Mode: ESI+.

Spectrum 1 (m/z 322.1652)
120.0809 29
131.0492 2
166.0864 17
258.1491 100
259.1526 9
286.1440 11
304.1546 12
C17H24NO5+; most likely C17H23NO5 as [M+H]+. No structure assigned. (p = 0.99). Retention 4.8 min.
Fragment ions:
m/z 304.1546 C17H22NO4+ (H2O lost)
m/z 286.1440 C17H20NO3+ (2 H2O lost)
m/z 258.1491 C16H20NO2+ (CH2O2 + H2O lost)
m/z 166.0864 C9H12NO2+
m/z 120.0809 C8H10N+

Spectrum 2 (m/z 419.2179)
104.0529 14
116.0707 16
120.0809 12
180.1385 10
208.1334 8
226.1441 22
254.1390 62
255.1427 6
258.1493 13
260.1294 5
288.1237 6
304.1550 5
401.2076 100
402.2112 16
C22H31N2O6+; most likely C22H30N2O6 as [M+H]+. No structure assigned. (p = 0.95). Retention 4.8 min.
Fragment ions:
m/z 401.2076 C22H29N2O5+ (H2O lost)
m/z 304.1550 C17H22NO4+
m/z 288.1237 C16H18NO4+
m/z 258.1493 C16H20NO2+
m/z 254.1390 C13H20NO4+
m/z 226.1441 C12H20NO3+
m/z 208.1334 C12H18NO2+
m/z 180.1385 C11H18NO+
m/z 120.0809 C8H10N+
m/z 116.0707 C5H10NO2+

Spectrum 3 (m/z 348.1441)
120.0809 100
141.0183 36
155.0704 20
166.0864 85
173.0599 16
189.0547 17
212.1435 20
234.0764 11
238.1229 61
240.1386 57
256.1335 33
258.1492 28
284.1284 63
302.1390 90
C18H22NO6+; most likely C18H21NO6 as [M+H]+. No structure assigned. Likely class: Carboxylic acids and derivatives. (p = 0.98). Retention 4.8 min.
Fragment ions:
m/z 302.1390 C17H20NO4+ (CH2O2 lost)
m/z 284.1284 C17H18NO3+ (CH2O2 + H2O lost)
m/z 258.1492 C16H20NO2+ (C2H2O4 lost)
m/z 256.1335 C16H18NO2+ (C2H4O4 lost)
m/z 240.1386 C16H18NO+
m/z 238.1229 C16H16NO+
m/z 234.0764 C12H12NO4+
m/z 212.1435 C15H18N+
m/z 189.0547 C11H9O3+
m/z 173.0599 C11H9O2+
m/z 166.0864 C9H12NO2+
m/z 155.0704 C8H11O3+
m/z 141.0183 C6H5O4+
m/z 120.0809 C8H10N+

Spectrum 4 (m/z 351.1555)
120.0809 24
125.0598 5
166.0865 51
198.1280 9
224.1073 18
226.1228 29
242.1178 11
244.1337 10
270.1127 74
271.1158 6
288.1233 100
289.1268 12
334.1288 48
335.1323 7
Ion formula C17H23N2O6+; adduct and structure open. (p = 1.00). Retention 5.1 min.
Fragment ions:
m/z 334.1288 C17H20NO6+ (NH3 lost)
m/z 288.1233 C16H18NO4+ (CH5NO2 lost)
m/z 270.1127 C16H16NO3+ (CH7NO3 lost)
m/z 244.1337 C15H18NO2+
m/z 242.1178 C15H16NO2+
m/z 226.1228 C15H16NO+
m/z 224.1073 C15H14NO+
m/z 198.1280 C14H16N+
m/z 166.0865 C9H12NO2+
m/z 125.0598 C7H9O2+
m/z 120.0809 C8H10N+

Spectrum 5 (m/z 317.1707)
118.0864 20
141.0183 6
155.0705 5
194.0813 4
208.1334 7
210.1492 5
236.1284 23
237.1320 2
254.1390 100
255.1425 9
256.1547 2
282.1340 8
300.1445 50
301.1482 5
C14H25N2O6+; most likely C14H21NO6 as [M+NH4]+. No structure assigned. Likely class: Carboxylic acids and derivatives. (p = 0.99). Retention 5.2 min.
Fragment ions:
m/z 300.1445 C14H22NO6+ (NH3 lost)
m/z 282.1340 C14H20NO5+ (H2O + NH3 lost)
m/z 254.1390 C13H20NO4+ (CH5NO2 lost)
m/z 236.1284 C13H18NO3+ (CH7NO3 lost)
m/z 210.1492 C12H20NO2+
m/z 208.1334 C12H18NO2+
m/z 155.0705 C8H11O3+
m/z 141.0183 C6H5O4+
m/z 118.0864 C5H12NO2+

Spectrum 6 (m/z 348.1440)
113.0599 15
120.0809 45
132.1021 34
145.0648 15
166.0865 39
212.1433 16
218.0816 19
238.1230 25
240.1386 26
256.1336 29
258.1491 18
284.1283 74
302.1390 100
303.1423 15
C18H22NO6+; most likely C18H21NO6 as [M+H]+. No structure assigned. (p = 0.96). Retention 5.5 min.
Fragment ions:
m/z 302.1390 C17H20NO4+ (CH2O2 lost)
m/z 284.1283 C17H18NO3+ (CH2O2 + H2O lost)
m/z 258.1491 C16H20NO2+ (C2H2O4 lost)
m/z 256.1336 C16H18NO2+ (C2H4O4 lost)
m/z 240.1386 C16H18NO+
m/z 238.1230 C16H16NO+
m/z 218.0816 C12H12NO3+
m/z 212.1433 C15H18N+
m/z 166.0865 C9H12NO2+
m/z 145.0648 C10H9O+
m/z 132.1021 C6H14NO2+
m/z 120.0809 C8H10N+
m/z 113.0599 C6H9O2+

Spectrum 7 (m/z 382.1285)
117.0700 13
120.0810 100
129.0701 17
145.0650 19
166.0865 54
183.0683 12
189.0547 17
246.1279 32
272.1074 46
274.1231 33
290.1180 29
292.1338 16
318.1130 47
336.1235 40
Ion formula C21H20NO6+; adduct and structure open. (p = 0.98). Retention 5.6 min.
Fragment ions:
m/z 336.1235 C20H18NO4+ (CH2O2 lost)
m/z 318.1130 C20H16NO3+ (CH2O2 + H2O lost)
m/z 292.1338 C19H18NO2+ (C2H2O4 lost)
m/z 290.1180 C19H16NO2+ (C2H4O4 lost)
m/z 274.1231 C19H16NO+
m/z 272.1074 C19H14NO+
m/z 246.1279 C18H16N+
m/z 189.0547 C11H9O3+
m/z 183.0683 C12H9NO+•
m/z 166.0865 C9H12NO2+
m/z 145.0650 C10H9O+
m/z 129.0701 C10H9+
m/z 120.0810 C8H10N+
m/z 117.0700 C9H9+

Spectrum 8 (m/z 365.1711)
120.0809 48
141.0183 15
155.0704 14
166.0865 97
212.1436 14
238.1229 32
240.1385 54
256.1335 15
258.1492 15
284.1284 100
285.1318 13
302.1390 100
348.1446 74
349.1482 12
Ion formula C18H25N2O6+; adduct and structure open. (p = 0.98). Retention 5.6 min.
Fragment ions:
m/z 348.1446 C18H22NO6+ (NH3 lost)
m/z 302.1390 C17H20NO4+ (CH5NO2 lost)
m/z 284.1284 C17H18NO3+ (CH7NO3 lost)
m/z 258.1492 C16H20NO2+
m/z 256.1335 C16H18NO2+
m/z 240.1385 C16H18NO+
m/z 238.1229 C16H16NO+
m/z 212.1436 C15H18N+
m/z 166.0865 C9H12NO2+
m/z 155.0704 C8H11O3+
m/z 141.0183 C6H5O4+
m/z 120.0809 C8H10N+

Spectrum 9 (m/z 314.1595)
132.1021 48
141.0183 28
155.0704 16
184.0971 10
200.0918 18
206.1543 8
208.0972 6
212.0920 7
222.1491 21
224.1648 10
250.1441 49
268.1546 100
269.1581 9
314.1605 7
Ion formula C15H24NO6+; adduct and structure open. (p = 1.00). Retention 5.7 min.
Fragment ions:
m/z 314.1605 C15H24NO6+ (precursor)
m/z 268.1546 C14H22NO4+ (CH2O2 lost)
m/z 250.1441 C14H20NO3+ (CH2O2 + H2O lost)
m/z 224.1648 C13H22NO2+ (C2H2O4 lost)
m/z 222.1491 C13H20NO2+ (C2H4O4 lost)
m/z 212.0920 C10H14NO4+
m/z 208.0972 C11H14NO3+
m/z 206.1543 C13H20NO+
m/z 200.0918 C9H14NO4+
m/z 184.0971 C9H14NO3+
m/z 155.0704 C8H11O3+
m/z 141.0183 C6H5O4+
m/z 132.1021 C6H14NO2+

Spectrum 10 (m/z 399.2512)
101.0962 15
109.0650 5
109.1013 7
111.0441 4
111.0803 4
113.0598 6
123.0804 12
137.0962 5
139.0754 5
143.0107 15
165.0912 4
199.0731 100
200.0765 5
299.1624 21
Best structure, with high confidence: Tri(butoxyethyl)phosphate, CCCCOCCOP(=O)(OCCOCCCC)OCCOCCCC (C18H39O7P, [M+H]+). Likely class: Organic phosphoric acids and derivatives. (p = 0.90). Retention 7.5 min.
Structure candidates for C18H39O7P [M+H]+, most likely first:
Tri(butoxyethyl)phosphate, CCCCOCCOP(=O)(OCCOCCCC)OCCOCCCC (0.90)
none of these (0.10)
Fragment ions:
m/z 299.1624 C12H28O6P+ (piece *OP(=O)(OCCOCCCC)OCCOCCCC)
m/z 199.0731 C6H16O5P+
m/z 165.0912 C10H13O2+
m/z 143.0107 C2H8O5P+
m/z 139.0754 C8H11O2+
m/z 137.0962 C9H13O+
m/z 123.0804 C8H11O+
m/z 113.0598 C6H9O2+
m/z 111.0803 C7H11O+
m/z 111.0441 C6H7O2+
m/z 109.1013 C8H13+
m/z 109.0650 C7H9O+
m/z 101.0962 C6H13O+ (piece *CCOCCCC)

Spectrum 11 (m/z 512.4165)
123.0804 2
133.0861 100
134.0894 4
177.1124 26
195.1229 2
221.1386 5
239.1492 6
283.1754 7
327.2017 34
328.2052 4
C26H58NO8+; most likely C26H54O8 as [M+NH4]+. No structure assigned. (p = 0.96). Retention 7.8 min.
Structure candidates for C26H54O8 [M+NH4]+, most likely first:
Dodecylheptaglycol, CCCCCCCCCCCCOCCOCCOCCOCCOCCOCCOCCO (0.38)
CCCCCCCCCCC(C)OCCOCCOCCOCCOCCOCCOCCO (in silico) (0.04)
CCCCCCCC(CCCC)OCCOCCOCCOCCOCCOCCOCCO (0.04)
none of these (0.54)
Fragment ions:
m/z 327.2017 C14H31O8+
m/z 283.1754 C12H27O7+
m/z 239.1492 C10H23O6+
m/z 221.1386 C10H21O5+
m/z 177.1124 C8H17O4+
m/z 133.0861 C6H13O3+

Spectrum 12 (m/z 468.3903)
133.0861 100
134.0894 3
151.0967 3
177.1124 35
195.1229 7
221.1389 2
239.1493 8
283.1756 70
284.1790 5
C24H54NO7+; most likely C24H50O7 as [M+NH4]+. No structure assigned. (p = 0.96). Retention 7.8 min.
Structure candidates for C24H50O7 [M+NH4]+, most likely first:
Hexaethylene glycol monododecyl ether, CCCCCCCCCCCCOCCOCCOCCOCCOCCOCCO (0.30)
CCCCCCCCCCC(C)OCCOCCOCCOCCOCCOCCO (in silico) (0.07)
CC(C)CC(C)CC(CC(C)C)OCCOCCOCCOCCOCCOCCO (0.07)
none of these (0.56)
Fragment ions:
m/z 283.1756 C12H27O7+
m/z 239.1493 C10H23O6+
m/z 195.1229 C8H19O5+

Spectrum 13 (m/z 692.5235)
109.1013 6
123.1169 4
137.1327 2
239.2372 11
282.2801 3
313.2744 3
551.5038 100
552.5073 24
PE 32:0, C37H74NO8P, [M+H]+; phosphatidylethanolamine by its class-specific fragments. Retention 7.9 min.
Fragment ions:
m/z 551.5038 C35H67O4+
m/z 239.2372 C16H31O+
m/z 109.1013 C8H13+

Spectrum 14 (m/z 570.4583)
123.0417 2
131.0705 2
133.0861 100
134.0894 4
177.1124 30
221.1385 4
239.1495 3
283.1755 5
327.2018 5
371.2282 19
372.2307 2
C29H64NO9+; most likely C29H60O9 as [M+NH4]+. No structure assigned. Likely class: Organooxygen compounds. (p = 0.92). Retention 8.0 min.
Structure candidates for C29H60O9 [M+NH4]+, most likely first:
CCCCCCCCCCCC(C)OCCOCCOCCOCCOCCOCCOCCOCCO (0.27)
CCCCCCCCCCCCCOCCOCCOCCOCCOCCOCCOCCOCCO (0.18)
none of these (0.55)
Fragment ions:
m/z 371.2282 C16H35O9+
m/z 327.2018 C14H31O8+
m/z 283.1755 C12H27O7+
m/z 221.1385 C10H21O5+
m/z 177.1124 C8H17O4+
m/z 133.0861 C6H13O3+

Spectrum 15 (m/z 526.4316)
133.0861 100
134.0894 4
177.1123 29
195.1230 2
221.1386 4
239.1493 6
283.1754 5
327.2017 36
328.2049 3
C27H60NO8+; most likely C27H56O8 as [M+NH4]+. No structure assigned. (p = 0.98). Retention 8.0 min.
Structure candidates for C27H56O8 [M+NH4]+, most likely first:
CCCCCCCCCCCCCOCCOCCOCCOCCOCCOCCOCCO (0.17)
CCCCCCCCCCCC(C)OCCOCCOCCOCCOCCOCCOCCO (in silico) (0.09)
none of these (0.74)
Fragment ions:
m/z 327.2017 C14H31O8+
m/z 283.1754 C12H27O7+
m/z 239.1493 C10H23O6+

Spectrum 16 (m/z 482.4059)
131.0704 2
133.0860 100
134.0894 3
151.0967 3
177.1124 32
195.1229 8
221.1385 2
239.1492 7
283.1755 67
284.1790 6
C25H56NO7+; most likely C25H52O7 as [M+NH4]+. No structure assigned. (p = 0.90). Retention 8.0 min.
Structure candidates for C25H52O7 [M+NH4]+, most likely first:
CCCCCCCCCCCCCOCCOCCOCCOCCOCCOCCO (0.24)
CCCCCCCCCCCC(C)OCCOCCOCCOCCOCCOCCO (in silico) (0.08)
none of these (0.68)
Fragment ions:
m/z 283.1755 C12H27O7+
m/z 239.1492 C10H23O6+
m/z 195.1229 C8H19O5+

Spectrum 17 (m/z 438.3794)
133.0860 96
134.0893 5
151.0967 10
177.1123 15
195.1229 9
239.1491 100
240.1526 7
C23H52NO6+; most likely C23H48O6 as [M+NH4]+. No structure assigned. (p = 0.92). Retention 8.0 min.
Structure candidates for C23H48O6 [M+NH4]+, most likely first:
2-[2-[2-[2-(2-tridecoxyethoxy)ethoxy]ethoxy]ethoxy]ethanol, CCCCCCCCCCCCCOCCOCCOCCOCCOCCO (0.13)
CCCCCCCCCCCC(C)OCCOCCOCCOCCOCCO (in silico) (0.12)
none of these (0.75)
Fragment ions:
m/z 239.1491 C10H23O6+
m/z 195.1229 C8H19O5+
m/z 151.0967 C6H15O4+

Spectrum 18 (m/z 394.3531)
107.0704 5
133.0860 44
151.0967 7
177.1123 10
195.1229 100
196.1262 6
C21H48NO5+; most likely C21H44O5 as [M+NH4]+. No structure assigned. Likely class: Organooxygen compounds. (p = 0.97). Retention 8.1 min.
Structure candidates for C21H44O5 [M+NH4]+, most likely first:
2-[2-[2-(2-tridecoxyethoxy)ethoxy]ethoxy]ethanol, CCCCCCCCCCCCCOCCOCCOCCOCCO (0.43)
2-[2-[2-(2-tridecan-7-yloxyethoxy)ethoxy]ethoxy]ethanol, CCCCCCC(CCCCCC)OCCOCCOCCOCCO (0.03)
CCCCCCCCCCCC(C)OCCOCCOCCOCCO (in silico) (0.03)
none of these (0.51)
Fragment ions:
m/z 195.1229 C8H19O5+
m/z 151.0967 C6H15O4+
m/z 107.0704 C4H11O3+

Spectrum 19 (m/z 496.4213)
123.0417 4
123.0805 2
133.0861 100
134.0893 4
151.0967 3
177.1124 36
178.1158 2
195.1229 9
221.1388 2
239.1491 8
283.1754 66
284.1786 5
C26H58NO7+; most likely C26H54O7 as [M+NH4]+. No structure assigned. Likely class: Organooxygen compounds. (p = 0.95). Retention 8.3 min.
Structure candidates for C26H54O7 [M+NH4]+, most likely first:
3,6,9,12,15,18-Hexaoxadotriacontan-1-ol, CCCCCCCCCCCCCCOCCOCCOCCOCCOCCOCCO (0.43)
CCCCCCCCCCCCC(C)OCCOCCOCCOCCOCCOCCO (in silico) (0.07)
none of these (0.50)
Fragment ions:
m/z 283.1754 C12H27O7+
m/z 239.1491 C10H23O6+
m/z 195.1229 C8H19O5+

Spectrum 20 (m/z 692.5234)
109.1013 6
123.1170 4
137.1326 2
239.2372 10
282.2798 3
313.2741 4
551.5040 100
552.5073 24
Lipid: PE 32:0 (C37H74NO8P, [M+H]+). Only the total of carbons and double bonds is known. Retention 8.4 min.
Fragment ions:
m/z 551.5040 C35H67O4+
m/z 313.2741 C19H37O3+
m/z 239.2372 C16H31O+
m/z 109.1013 C8H13+

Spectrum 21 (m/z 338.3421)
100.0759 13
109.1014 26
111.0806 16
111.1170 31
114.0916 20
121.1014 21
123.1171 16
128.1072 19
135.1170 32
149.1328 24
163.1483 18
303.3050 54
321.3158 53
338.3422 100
[M+H]+ of FA 22:1 amide, C22H43NO; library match, given at the level the spectrum supports. Retention 8.9 min.
Fragment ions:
m/z 338.3422 C22H44NO+ (precursor)
m/z 321.3158 C22H41O+ (NH3 lost)
m/z 303.3050 C22H39+ (H2O + NH3 lost)
m/z 163.1483 C12H19+
m/z 149.1328 C11H17+
m/z 135.1170 C10H15+
m/z 128.1072 C7H14NO+
m/z 123.1171 C9H15+
m/z 121.1014 C9H13+
m/z 114.0916 C6H12NO+
m/z 111.1170 C8H15+
m/z 109.1014 C8H13+

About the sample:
Source: Novosphingobium sp. CF614
Instrument: Q Exactive
Study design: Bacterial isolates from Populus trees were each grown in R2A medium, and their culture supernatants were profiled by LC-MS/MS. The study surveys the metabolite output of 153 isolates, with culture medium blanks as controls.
Run details: method: C18 reverse phase, positive mode, Q Exactive; medium: R2A; extract: methanol-water (1:1); material: culture supernatant; strain: Novosphingobium sp. CF614
Title: Populus trees 153 microbial isolates
MassIVE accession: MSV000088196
